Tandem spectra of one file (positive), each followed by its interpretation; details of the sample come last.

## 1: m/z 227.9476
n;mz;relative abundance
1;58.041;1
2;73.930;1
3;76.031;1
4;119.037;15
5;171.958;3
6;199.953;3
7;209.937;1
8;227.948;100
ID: Unassigned. Eluted at 12.6 min.

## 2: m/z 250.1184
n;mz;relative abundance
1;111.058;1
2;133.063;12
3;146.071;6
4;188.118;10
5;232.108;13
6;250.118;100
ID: Ion C12H16N3O3+, likely [M+H]+ of C12H15N3O3; structure open. (p = 0.90). Eluted at 12.5 min.
Annotated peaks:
- 133.063 C7H7N3+•
- 146.071 C8H8N3+
- 188.118 C11H14N3+
- 232.108 C12H14N3O2+
- 250.118 C12H16N3O3+ precursor

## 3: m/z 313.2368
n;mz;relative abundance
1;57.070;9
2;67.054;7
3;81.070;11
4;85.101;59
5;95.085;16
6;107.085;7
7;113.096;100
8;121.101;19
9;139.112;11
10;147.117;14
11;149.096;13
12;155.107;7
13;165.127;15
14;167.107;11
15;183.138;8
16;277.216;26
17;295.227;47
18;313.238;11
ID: The ion is C18H33O4+. (p = 0.98). Eluted at 12.6 min.
Annotated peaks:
- 57.070 C4H9+
- 67.054 C5H7+
- 81.070 C6H9+
- 85.101 C6H13+
- 95.085 C7H11+
- 107.085 C8H11+
- 113.096 C7H13O+
- 121.101 C9H13+
- 139.112 C9H15O+
- 147.117 C11H15+
- 149.096 C10H13O+
- 155.107 C9H15O2+
- 165.127 C11H17O+
- 167.107 C10H15O2+
- 183.138 C11H19O2+
- 277.216 C18H29O2+
- 295.227 C18H31O3+
- 313.238 C18H33O4+ precursor
Chance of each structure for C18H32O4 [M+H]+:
- 10,12-dioxooctadecanoic acid, CCCCCCC(=O)CC(=O)CCCCCCCCC(=O)O, p=11%
- something else, p=89%

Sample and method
Source: Homo sapiens
This injection: material: serum (reference material SRM 909c); method: LC-MS/MS positive, data-dependent MS2 setting IE1
Title: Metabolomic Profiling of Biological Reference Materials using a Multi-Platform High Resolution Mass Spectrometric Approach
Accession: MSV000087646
